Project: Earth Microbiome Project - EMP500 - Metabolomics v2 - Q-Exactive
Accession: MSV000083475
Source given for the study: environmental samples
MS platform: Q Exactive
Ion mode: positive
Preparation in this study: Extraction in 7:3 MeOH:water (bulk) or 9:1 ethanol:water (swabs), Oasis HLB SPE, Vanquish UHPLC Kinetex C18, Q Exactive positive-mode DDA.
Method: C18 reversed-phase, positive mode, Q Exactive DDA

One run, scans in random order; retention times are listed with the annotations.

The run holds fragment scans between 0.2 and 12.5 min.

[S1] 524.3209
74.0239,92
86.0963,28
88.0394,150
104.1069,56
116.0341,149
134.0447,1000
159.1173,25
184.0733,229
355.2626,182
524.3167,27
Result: Ion formula C28H46NO8+; adduct and structure open. Likely class: Steroids and steroid derivatives. Confidence 1.00. Eluted at 4.5 min.

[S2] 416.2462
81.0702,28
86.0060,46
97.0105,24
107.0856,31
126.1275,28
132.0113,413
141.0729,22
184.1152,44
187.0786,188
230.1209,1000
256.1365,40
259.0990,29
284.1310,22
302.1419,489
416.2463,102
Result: Ion C21H38NO5S+; neutral C21H37NO5S, RDBE 4; structure open. Eluted at 4.5 min.

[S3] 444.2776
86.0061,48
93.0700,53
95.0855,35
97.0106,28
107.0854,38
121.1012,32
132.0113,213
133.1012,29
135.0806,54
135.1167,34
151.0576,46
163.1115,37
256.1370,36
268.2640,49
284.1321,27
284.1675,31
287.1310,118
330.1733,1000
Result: Level 4: C23H41NO5S | [M+H]+. Eluted at 5.3 min.

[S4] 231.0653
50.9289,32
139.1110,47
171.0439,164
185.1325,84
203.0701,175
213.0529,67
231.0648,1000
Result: Fragments: 203.0701 C12H11O3+, 171.0439 C11H7O2+. Ion formula C13H11O4+; adduct and structure open. Confidence 0.93. Eluted at 3.2 min.
Possible structures for C13H10O4 [M+H]+ (probability): 7-methoxy-2,3-dihydrobenzo[g][1]benzofuran-4,5-dione, COc1ccc2c(c1)C(=O)C(=O)C1=C2OCC1: 0.10 | not listed: 0.90

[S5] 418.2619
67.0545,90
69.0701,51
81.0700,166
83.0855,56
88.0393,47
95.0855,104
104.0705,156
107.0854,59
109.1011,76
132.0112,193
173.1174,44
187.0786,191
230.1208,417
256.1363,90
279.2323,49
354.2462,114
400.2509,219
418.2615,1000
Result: Best ion formula, uncertain: C21H40NO5S+. Confidence 0.54. Eluted at 4.7 min.

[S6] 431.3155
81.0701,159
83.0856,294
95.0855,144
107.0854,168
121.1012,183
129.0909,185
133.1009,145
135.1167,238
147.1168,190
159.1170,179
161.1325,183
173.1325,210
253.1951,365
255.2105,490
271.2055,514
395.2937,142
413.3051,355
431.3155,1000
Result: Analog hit: Muricholic acid | CC(CCC(=O)O)C1CCC2C3C(O)C(O)C4CC(O)CCC4(C)C3CCC12C | [M+H-2H2O]+ | delta +58.0419 | +C3H6O. Ion formula C27H43O4+. Treat the relationship as a lead only. Eluted at 5.5 min.

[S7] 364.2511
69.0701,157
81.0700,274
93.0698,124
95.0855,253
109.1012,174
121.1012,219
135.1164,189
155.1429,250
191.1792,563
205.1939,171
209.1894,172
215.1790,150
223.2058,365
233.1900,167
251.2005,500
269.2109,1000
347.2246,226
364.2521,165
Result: Main product ions: 269.2109 C16H29O3+, 191.1792 C14H23+. Precursor ion composition C18H38NO4S+; no structure assigned. Eluted at 4.4 min.

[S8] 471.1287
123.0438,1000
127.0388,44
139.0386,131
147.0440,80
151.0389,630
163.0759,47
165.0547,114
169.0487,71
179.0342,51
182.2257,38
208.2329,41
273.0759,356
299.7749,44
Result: Best ion formula, uncertain: C24H23O10+. Confidence 0.82. Eluted at 2.8 min.

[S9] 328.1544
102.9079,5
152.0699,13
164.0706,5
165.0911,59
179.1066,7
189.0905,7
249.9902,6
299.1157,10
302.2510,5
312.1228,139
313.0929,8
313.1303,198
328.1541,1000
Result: Assigned ions: 312.1228 C18H18NO4+, 165.0911 C10H13O2+. Ion formula C19H22NO4+; adduct and structure open. Confidence 1.00. Eluted at 2.6 min.

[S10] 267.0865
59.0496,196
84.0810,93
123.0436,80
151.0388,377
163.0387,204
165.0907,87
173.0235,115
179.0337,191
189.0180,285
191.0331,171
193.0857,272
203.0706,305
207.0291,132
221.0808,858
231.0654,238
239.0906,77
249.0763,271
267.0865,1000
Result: Fragments: 221.0808 C12H13O4+, 151.0388 C8H7O3+. Formula only (level 4): ion C13H15O6+; adduct uncertain. Eluted at 3.0 min.

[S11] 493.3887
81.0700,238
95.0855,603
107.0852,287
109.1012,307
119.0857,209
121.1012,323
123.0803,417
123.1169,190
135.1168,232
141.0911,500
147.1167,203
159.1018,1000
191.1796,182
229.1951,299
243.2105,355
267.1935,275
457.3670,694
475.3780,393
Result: Fragments: 457.3670 C30H49O3+, 159.1018 C8H15O3+, 141.0911 C8H13O2+, 95.0855 C7H11+. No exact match. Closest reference: Panaxadiol, CC1(C)CCCC(C)(C2CCC3(C)C2C(O)CC2C4(C)CCC(O)C(C)(C)C4CCC23C)O1 ([M+H]+ 461.3989), shifted by +31.9898 (+O2). Formula C30H52O5, [M+H]+. The link is tentative. Eluted at 4.8 min.

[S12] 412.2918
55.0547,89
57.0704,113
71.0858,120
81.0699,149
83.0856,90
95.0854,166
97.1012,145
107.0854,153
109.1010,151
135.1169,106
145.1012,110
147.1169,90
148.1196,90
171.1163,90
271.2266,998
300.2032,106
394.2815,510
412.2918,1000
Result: Main product ions: 394.2815 C20H36N5O3+, 271.2266 C16H31O3+, 107.0854 C8H11+, 95.0854 C7H11+. Best ion formula, uncertain: C20H38N5O4+. Confidence 0.84. Eluted at 5.1 min.
Possible structures for C20H34N4O4 [M+NH4]+ (probability): O=C(NCCCCCCNC(=O)ON=C1CCCCC1)ON=C1CCCCC1: 0.30 | not listed: 0.70

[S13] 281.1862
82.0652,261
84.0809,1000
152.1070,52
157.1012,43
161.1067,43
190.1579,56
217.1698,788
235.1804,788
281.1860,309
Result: Best ion formula, uncertain: C15H25N2O3+. Confidence 0.62. Eluted at 3.4 min.

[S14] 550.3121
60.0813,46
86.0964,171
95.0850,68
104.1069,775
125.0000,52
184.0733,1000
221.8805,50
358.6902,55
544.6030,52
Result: Ion formula C26H49NO9P+; adduct and structure open. Confidence 0.93. Eluted at 4.8 min.

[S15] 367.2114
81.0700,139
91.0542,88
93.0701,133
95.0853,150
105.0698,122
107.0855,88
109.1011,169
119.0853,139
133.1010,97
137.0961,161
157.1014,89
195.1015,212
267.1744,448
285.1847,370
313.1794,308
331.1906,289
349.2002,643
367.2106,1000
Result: Ion formula C20H31O6+; adduct and structure open. Confidence 1.00. Eluted at 3.5 min.

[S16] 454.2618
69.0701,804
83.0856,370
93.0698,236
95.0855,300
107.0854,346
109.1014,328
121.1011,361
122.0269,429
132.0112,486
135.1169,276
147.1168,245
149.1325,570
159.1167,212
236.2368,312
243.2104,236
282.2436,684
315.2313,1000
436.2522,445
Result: Ion formula C24H40NO5S+; adduct and structure open. Confidence 0.98. Eluted at 5.6 min.

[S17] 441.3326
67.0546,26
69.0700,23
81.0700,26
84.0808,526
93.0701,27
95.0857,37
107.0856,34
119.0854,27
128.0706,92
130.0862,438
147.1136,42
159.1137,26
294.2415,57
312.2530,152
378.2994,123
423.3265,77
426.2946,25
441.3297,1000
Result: Ion C24H45N2O5+, likely [M+H]+ of C24H44N2O5; structure open. Likely class: Carboxylic acids and derivatives. Confidence 0.91. Eluted at 4.1 min.

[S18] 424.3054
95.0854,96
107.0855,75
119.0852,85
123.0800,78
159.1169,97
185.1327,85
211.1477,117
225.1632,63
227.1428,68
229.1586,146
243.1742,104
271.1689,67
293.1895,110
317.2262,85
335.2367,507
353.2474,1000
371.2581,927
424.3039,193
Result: Fragment formulas: 371.2581 C24H35O3+, 353.2474 C24H33O2+, 335.2367 C24H31O+, 293.1895 C21H25O+, 229.1586 C16H21O+, 211.1477 C16H19+. Ion formula C24H42NO5+; adduct and structure open. Likely class: Steroids and steroid derivatives. Confidence 1.00. Eluted at 4.7 min.

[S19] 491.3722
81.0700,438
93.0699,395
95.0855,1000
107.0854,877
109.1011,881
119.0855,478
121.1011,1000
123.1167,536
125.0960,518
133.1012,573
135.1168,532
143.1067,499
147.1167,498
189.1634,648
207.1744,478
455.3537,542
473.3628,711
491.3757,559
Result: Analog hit: Protopanaxatriol | CC(C)=CCCC(C)(O)C1CCC2(C)C1C(O)CC1C3(C)CCC(O)C(C)(C)C3C(O)CC12C | [M+H-H2O]+ | delta +31.9898 | +O2. Ion formula C30H51O5+. Reads as two more oxygens. Treat the relationship as a lead only. Eluted at 5.0 min.

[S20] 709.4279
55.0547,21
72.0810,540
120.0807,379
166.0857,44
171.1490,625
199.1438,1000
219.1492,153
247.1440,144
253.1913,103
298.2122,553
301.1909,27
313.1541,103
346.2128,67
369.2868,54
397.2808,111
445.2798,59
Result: Fragment formulas: 298.2122 C15H28N3O3+, 219.1492 C13H19N2O+, 199.1438 C10H19N2O2+, 171.1490 C9H19N2O+, 120.0807 C8H10N+, 72.0810 C4H10N+. Ion C38H57N6O7+, likely [M+H]+ of C38H56N6O7; structure open. Likely class: Carboxylic acids and derivatives. Confidence 1.00. Eluted at 4.1 min.
Possible structures for C38H56N6O7 [M+H]+ (probability): CC(C)C(N)C(=O)NC(C(=O)NC(C(=O)NC(C(=O)NC(Cc1ccccc1)C(=O)NC(Cc1ccccc1)C(=O)O)C(C)C)C(C)C)C(C)C (in silico): 0.22 | not listed: 0.78

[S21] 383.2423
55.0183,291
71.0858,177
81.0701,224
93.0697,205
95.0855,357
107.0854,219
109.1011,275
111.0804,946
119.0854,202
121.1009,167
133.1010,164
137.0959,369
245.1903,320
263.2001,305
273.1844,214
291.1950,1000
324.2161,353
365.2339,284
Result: Assigned ions: 291.1950 C18H27O3+, 137.0959 C9H13O+, 111.0804 C7H11O+, 95.0855 C7H11+. Ion formula C21H35O6+; adduct and structure open. Confidence 0.95. Eluted at 4.8 min.

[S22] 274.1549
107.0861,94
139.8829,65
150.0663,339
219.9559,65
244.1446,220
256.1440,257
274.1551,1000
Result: Main product ions: 256.1440 C15H18N3O+, 244.1446 C14H18N3O+, 150.0663 C7H8N3O+, 107.0861 C8H11+. Ion C15H20N3O2+, likely [M+H]+ of C15H19N3O2; structure open. Confidence 0.91. Eluted at 2.3 min.
Possible structures for C15H19N3O2 [M+H]+ (probability): O=c1[nH]c2ccc(NC3CCOC34CCCC4)cc2[nH]1 (in silico): 0.12 | CC1(C)C(Nc2ccc3[nH]c(=O)[nH]c3c2)C2CCOC21: 0.03 | not listed: 0.85

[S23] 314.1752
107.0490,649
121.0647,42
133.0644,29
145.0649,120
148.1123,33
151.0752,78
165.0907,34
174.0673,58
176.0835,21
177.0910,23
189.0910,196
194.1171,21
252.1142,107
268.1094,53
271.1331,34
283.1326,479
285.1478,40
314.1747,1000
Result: Losses: CH5N (methylamine) to 283.1326. Marker ions: 107.0490 hydroxybenzyl. Level 2: Armepavine | C19H23NO3 | [M+H]+ | COc1cc2c(cc1OC)C(Cc1ccc(O)cc1)N(C)CC2. Belongs to Organoheterocyclic compounds > Isoquinolines and derivatives. Eluted at 2.8 min.

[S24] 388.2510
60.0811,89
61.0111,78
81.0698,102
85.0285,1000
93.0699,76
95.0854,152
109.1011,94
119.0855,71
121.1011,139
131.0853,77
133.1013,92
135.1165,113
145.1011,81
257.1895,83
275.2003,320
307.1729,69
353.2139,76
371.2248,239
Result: Best ion formula, uncertain: C20H38NO4S+. Another ion of the same compound would help confirm this. Confidence 0.90. Eluted at 4.8 min.

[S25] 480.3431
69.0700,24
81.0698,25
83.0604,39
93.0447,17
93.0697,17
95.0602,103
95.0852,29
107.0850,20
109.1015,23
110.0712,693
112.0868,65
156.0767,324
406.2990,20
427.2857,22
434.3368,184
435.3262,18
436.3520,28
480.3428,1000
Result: Ion C26H46N3O5+, likely [M+H]+ of C26H45N3O5; structure open. Confidence 0.97. Eluted at 4.8 min.
Possible structures for C26H45N3O5 [M+H]+ (probability): O=C(O)CCCCCCCCCCCCCCCCCCC(=O)NC(Cc1cnc[nH]1)C(=O)O (in silico): 0.23 | not listed: 0.77

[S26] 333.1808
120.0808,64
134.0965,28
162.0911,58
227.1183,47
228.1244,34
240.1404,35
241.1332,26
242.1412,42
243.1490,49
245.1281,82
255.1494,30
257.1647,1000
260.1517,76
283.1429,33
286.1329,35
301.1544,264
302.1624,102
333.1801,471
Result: Fragment formulas: 301.1544 C17H21N2O3+, 257.1647 C16H21N2O+. Ion C18H25N2O4+, likely [M+H]+ of C18H24N2O4; structure open. Confidence 0.97. Eluted at 3.9 min.
